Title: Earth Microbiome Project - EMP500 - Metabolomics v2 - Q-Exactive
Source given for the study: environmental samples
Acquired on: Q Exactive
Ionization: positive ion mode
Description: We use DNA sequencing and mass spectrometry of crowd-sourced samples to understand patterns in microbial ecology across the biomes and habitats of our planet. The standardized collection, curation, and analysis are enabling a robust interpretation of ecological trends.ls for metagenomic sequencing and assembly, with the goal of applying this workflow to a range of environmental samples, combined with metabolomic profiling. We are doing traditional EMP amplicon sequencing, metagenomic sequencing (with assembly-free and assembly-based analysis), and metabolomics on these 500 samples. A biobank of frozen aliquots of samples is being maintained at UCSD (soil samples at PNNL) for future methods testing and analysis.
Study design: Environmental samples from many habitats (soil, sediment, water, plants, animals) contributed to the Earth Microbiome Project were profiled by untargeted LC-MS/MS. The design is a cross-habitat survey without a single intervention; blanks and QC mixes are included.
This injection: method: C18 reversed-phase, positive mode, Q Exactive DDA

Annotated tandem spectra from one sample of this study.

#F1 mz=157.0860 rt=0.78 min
55.055   12 (C4H7+), 56.965   5, 57.034   100 (C3H5O+)
67.055   32 (C5H7+ (loss of C3H6O3)), 83.049   9 (C5H7O+ (loss of C3H6O2)), 93.070   13 (C7H9+ (loss of CH2O2 + H2O))
95.086   35 (C7H11+ (loss of CH2O3)), 97.065   5 (C6H9O+ (loss of C2H4O2)), 101.060   50 (C5H9O2+ (loss of C3H4O))
111.080   15 (C7H11O+ (loss of CH2O2)), 139.075   27 (C8H11O2+ (loss of H2O)), 157.086   84 (C8H13O3+ precursor)
ID: Composition C8H13O3+; not identified further.

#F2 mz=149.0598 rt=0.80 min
53.039   13 (C4H5+ (loss of C5H4O2)), 55.018   38 (C3H3O+ (loss of C6H6O)), 68.997   6 (C3HO2+ (loss of C6H8))
77.039   5 (C6H5+ (loss of C3H4O2)), 79.054   9 (C6H7+ (loss of C3H2O2)), 81.070   4
91.054   100 (C7H7+ (loss of C2H2O2)), 93.070   69 (C7H9+ (loss of C2O2)), 95.049   52 (C6H7O+ (loss of C3H2O))
103.054   24 (C8H7+ (loss of CH2O2)), 105.034   17 (C7H5O+ (loss of C2H4O)), 105.045   14
107.049   13 (C7H7O+ (loss of C2H2O)), 121.065   48 (C8H9O+ (loss of CO)), 149.060   47 (C9H9O2+ precursor)
ID: Composition C9H9O2+; not identified further.

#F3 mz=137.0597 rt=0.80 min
55.018   6 (C3H3O+ (loss of C5H6O)), 56.965   4, 67.055   22 (C5H7+ (loss of C3H2O2))
68.997   5 (C3HO2+ (loss of C5H8)), 79.054   28 (C6H7+ (loss of C2H2O2)), 81.034   9 (C5H5O+ (loss of C3H4O))
81.070   90 (C6H9+ (loss of C2O2)), 91.054   61 (C7H7+ (loss of CH2O2)), 93.070   15 (C7H9+ (loss of CO2))
95.049   12 (C6H7O+ (loss of C2H2O)), 95.086   7, 109.065   100 (C7H9O+ (loss of CO))
109.101   9, 119.049   30 (C8H7O+ (loss of H2O)), 137.059   49 (C8H9O2+ precursor)
ID: Composition C8H9O2+; not identified further.

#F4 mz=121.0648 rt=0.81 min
53.039   5 (C4H5+ (loss of C4H4O)), 55.018   16 (C3H3O+ (loss of C5H6)), 77.039   4 (C6H5+ (loss of C2H4O))
79.054   87 (C6H7+ (loss of C2H2O)), 91.054   57 (C7H7+ (loss of CH2O)), 93.070   50 (C7H9+ (loss of CO))
95.049   37 (C6H7O+ (loss of C2H2)), 103.054   18 (C8H7+ (loss of H2O)), 105.045   10
121.065   100 (C8H9O+ precursor)
ID: Composition C8H9O+; not identified further.

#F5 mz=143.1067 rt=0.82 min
55.055   17 (C4H7+ (loss of C4H8O2)), 56.965   15, 57.070   11 (C4H9+ (loss of C4H6O2))
67.055   8 (C5H7+ (loss of C3H8O2)), 69.034   12 (C4H5O+ (loss of C4H10O)), 69.070   6 (C5H9+ (loss of C3H6O2))
71.049   100 (C4H7O+ (loss of C4H8O)), 73.065   12 (C4H9O+ (loss of C4H6O)), 79.054   7 (C6H7+ (loss of C2H8O2))
81.070   9 (C6H9+ (loss of C2H6O2)), 83.049   13 (C5H7O+ (loss of C3H8O)), 83.086   8 (C6H11+ (loss of C2H4O2))
85.065   50 (C5H9O+ (loss of C3H6O)), 97.007   4, 97.028   5
97.065   7 (C6H9O+ (loss of C2H6O)), 97.101   17 (C7H13+ (loss of CH2O2)), 107.086   44 (C8H11+ (loss of 2 H2O))
120.024   20, 125.023   6, 125.096   35 (C8H13O+ (loss of H2O))
143.107   11 (C8H15O2+ precursor)
ID: Composition C8H15O2+; not identified further.

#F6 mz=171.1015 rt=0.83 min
55.055   23 (C4H7+), 56.965   5, 57.034   100 (C3H5O+)
67.055   26 (C5H7+), 69.034   4 (C4H5O+), 69.070   11 (C5H9+)
72.081   4, 79.054   13 (C6H7+ (loss of C3H8O3)), 81.070   11 (C6H9+ (loss of C3H6O3))
83.049   5 (C5H7O+ (loss of C4H8O2)), 85.065   15 (C5H9O+ (loss of C4H6O2)), 93.070   4 (C7H9+ (loss of C2H6O3))
97.065   43 (C6H9O+ (loss of C3H6O2)), 99.044   19 (C5H7O2+ (loss of C4H8O)), 107.049   5 (C7H7O+ (loss of C2H8O2))
107.085   50 (C8H11+ (loss of CH2O2 + H2O)), 109.065   4 (C7H9O+ (loss of C2H6O2)), 109.101   12 (C8H13+ (loss of CH2O3))
111.044   8 (C6H7O2+ (loss of C3H8O)), 111.081   10 (C7H11O+ (loss of C2H4O2)), 117.055   17 (C5H9O3+ (loss of C4H6))
125.060   9 (C7H9O2+ (loss of C2H6O)), 125.096   44 (C8H13O+ (loss of CH2O2)), 135.080   7 (C9H11O+ (loss of 2 H2O))
153.018   6, 153.055   12, 153.091   41 (C9H13O2+ (loss of H2O))
171.102   92 (C9H15O3+ precursor)
ID: Composition C9H15O3+; not identified further.

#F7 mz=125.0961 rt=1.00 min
53.039   7 (C4H5+ (loss of C4H8O)), 55.018   19 (C3H3O+ (loss of C5H10)), 55.055   30 (C4H7+ (loss of C4H6O))
55.935   6, 56.965   27, 56.968   5
57.034   9 (C3H5O+ (loss of C5H8)), 65.039   7 (C5H5+ (loss of C3H8O)), 67.055   6 (C5H7+ (loss of C3H6O))
68.997   5, 69.034   77 (C4H5O+ (loss of C4H8)), 69.070   17 (C5H9+ (loss of C3H4O))
71.952   4, 79.018   5, 79.054   61 (C6H7+ (loss of C2H6O))
81.033   8 (C5H5O+ (loss of C3H8)), 81.070   39 (C6H9+ (loss of C2H4O)), 83.049   38 (C5H7O+ (loss of C3H6))
91.054   6 (C7H7+ (loss of CH6O)), 95.049   7 (C6H7O+ (loss of C2H6)), 95.086   3 (C7H11+ (loss of CH2O))
97.008   15, 97.028   26, 97.065   50 (C6H9O+ (loss of C2H4))
97.101   6 (C7H13+ (loss of CO)), 105.070   4, 107.049   11
107.085   50 (C8H11+ (loss of H2O)), 110.037   3, 111.044   5
125.096   100 (C8H13O+ precursor)
ID: Composition C8H13O+; not identified further.

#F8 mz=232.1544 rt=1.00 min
60.081   6 (C3H10N+), 85.029   100 (C4H5O2+), 107.049   5 (C7H7O+)
110.071   28, 112.039   6 (C5H6NO2+), 112.076   4
121.065   31 (C8H9O+), 122.071   5, 173.081   18 (C8H13O4+ (loss of C3H9N))
232.155   28 (C11H22NO4+ precursor)
ID: CAR 4:0, C11H21NO4, [M+H]+; acylcarnitine by its class-specific fragments. The spectrum gives chain length, not branching or attachment site.

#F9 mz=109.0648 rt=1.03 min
53.039   10 (C4H5+ (loss of C3H4O)), 65.039   5 (C5H5+ (loss of C2H4O)), 67.055   44 (C5H7+ (loss of C2H2O))
79.054   66 (C6H7+ (loss of CH2O)), 81.034   10 (C5H5O+ (loss of C2H4)), 81.070   100 (C6H9+ (loss of CO))
91.054   6 (C7H7+ (loss of H2O)), 94.041   5, 109.065   90 (C7H9O+ precursor)
ID: Composition C7H9O+; not identified further.

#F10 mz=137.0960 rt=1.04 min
55.018   21 (C3H3O+ (loss of C6H10)), 67.055   35 (C5H7+ (loss of C4H6O)), 79.054   25 (C6H7+ (loss of C3H6O))
81.034   9 (C5H5O+ (loss of C4H8)), 81.070   85 (C6H9+ (loss of C3H4O)), 91.054   50 (C7H7+ (loss of C2H6O))
93.070   16 (C7H9+ (loss of C2H4O)), 94.041   4, 95.049   13 (C6H7O+ (loss of C3H6))
95.085   14 (C7H11+ (loss of C2H2O)), 109.065   56 (C7H9O+ (loss of C2H4)), 109.101   18 (C8H13+ (loss of CO))
119.049   21, 119.086   9 (C9H11+ (loss of H2O)), 122.036   12
127.075   5, 137.096   100 (C9H13O+ precursor)
ID: Composition C9H13O+; not identified further.

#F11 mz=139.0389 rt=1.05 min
65.039   7 (C5H5+ (loss of C2H2O3)), 67.055   4 (C5H7+ (loss of C2O3)), 79.054   100
91.054   13, 93.034   6 (C6H5O+ (loss of CH2O2)), 93.070   25
95.049   8 (C6H7O+ (loss of CO2)), 95.085   6, 97.065   5
111.044   49 (C6H7O2+ (loss of CO)), 111.080   6, 121.065   59
139.039   7 (C7H7O3+ precursor)
ID: Composition C7H7O3+; not identified further.

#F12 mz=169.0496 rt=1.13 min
111.008   5 (C5H3O3+ (loss of C3H6O)), 126.031   14 (C6H6O3+•), 141.055   100 (C7H9O3+ (loss of CO))
169.050   71 (C8H9O4+ precursor)
ID: Composition C8H9O4+; not identified further. Likely class: Organooxygen compounds.

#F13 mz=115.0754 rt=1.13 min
55.055   9 (C4H7+ (loss of C2H4O2)), 55.935   9, 69.070   100 (C5H9+ (loss of CH2O2))
73.065   79 (C4H9O+ (loss of C2H2O)), 97.065   11 (C6H9O+ (loss of H2O)), 115.075   16 (C6H11O2+ precursor)
ID: C6H11O2+; most likely C6H10O2 as [M+H]+. No structure assigned.

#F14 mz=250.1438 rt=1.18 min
107.049   19 (C7H7O+), 116.070   11 (C5H10NO2+), 121.065   5 (C8H9O+)
130.086   9 (C6H12NO2+), 133.065   9 (C9H9O+), 144.102   6 (C7H14NO2+)
150.055   7 (C8H8NO2+), 161.096   100 (C11H13O+ (loss of C3H7NO2)), 178.050   8 (C9H8NO3+ (loss of C5H12))
250.144   50 (C14H20NO3+ precursor)
ID: Composition C14H20NO3+; not identified further.

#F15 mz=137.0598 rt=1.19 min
55.018   12 (C3H3O+ (loss of C5H6O)), 57.034   5 (C3H5O+ (loss of C5H4O)), 67.055   53 (C5H7+ (loss of C3H2O2))
69.034   4 (C4H5O+ (loss of C4H4O)), 79.054   31 (C6H7+ (loss of C2H2O2)), 81.034   14 (C5H5O+ (loss of C3H4O))
81.070   88 (C6H9+ (loss of C2O2)), 91.054   52 (C7H7+ (loss of CH2O2)), 93.070   24 (C7H9+ (loss of CO2))
95.049   19 (C6H7O+ (loss of C2H2O)), 95.085   26, 109.065   100 (C7H9O+ (loss of CO))
109.101   34, 119.049   20 (C8H7O+ (loss of H2O)), 119.086   12
122.036   7, 127.075   7, 137.060   64 (C8H9O2+ precursor)
ID: C8H9O2+; most likely C8H8O2 as [M+H]+. No structure assigned.
Candidates for C8H8O2 [M+H]+, with the chance of each: 0.06 Phenylacetic acid, O=C(O)Cc1ccccc1; 0.04 4-Hydroxyphenylacetaldehyde, O=CCc1ccc(O)cc1; 0.90 other

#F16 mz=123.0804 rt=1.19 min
53.039   3 (C4H5+ (loss of C4H6O)), 55.018   2 (C3H3O+ (loss of C5H8)), 55.055   6 (C4H7+ (loss of C4H4O))
57.034   3 (C3H5O+ (loss of C5H6)), 65.039   2 (C5H5+ (loss of C3H6O)), 67.055   38 (C5H7+ (loss of C3H4O))
79.054   9 (C6H7+ (loss of C2H4O)), 81.034   12 (C5H5O+ (loss of C3H6)), 81.070   28 (C6H9+ (loss of C2H2O))
91.054   2 (C7H7+ (loss of CH4O)), 93.070   12 (C7H9+ (loss of CH2O)), 94.041   3
95.049   16 (C6H7O+ (loss of C2H4)), 95.086   43 (C7H11+ (loss of CO)), 100.025   4
105.070   4 (C8H9+ (loss of H2O)), 123.080   100 (C8H11O+ precursor)
ID: Composition C8H11O+; not identified further.

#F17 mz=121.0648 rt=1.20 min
53.039   5 (C4H5+ (loss of C4H4O)), 55.018   3 (C3H3O+ (loss of C5H6)), 65.039   5 (C5H5+ (loss of C3H4O))
79.054   18 (C6H7+ (loss of C2H2O)), 84.960   6, 91.054   32 (C7H7+ (loss of CH2O))
93.070   50 (C7H9+ (loss of CO)), 95.049   17 (C6H7O+ (loss of C2H2)), 103.054   33 (C8H7+ (loss of H2O))
105.045   5, 105.070   7, 111.044   3
121.065   100 (C8H9O+ precursor)
ID: Composition C8H9O+; not identified further.

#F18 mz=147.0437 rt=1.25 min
91.054   57 (C7H7+ (loss of C2O2)), 105.070   13, 119.049   100 (C8H7O+ (loss of CO))
119.086   25, 124.015   15, 129.070   5
147.044   81 (C9H7O2+ precursor)
ID: Composition C9H7O2+; not identified further.
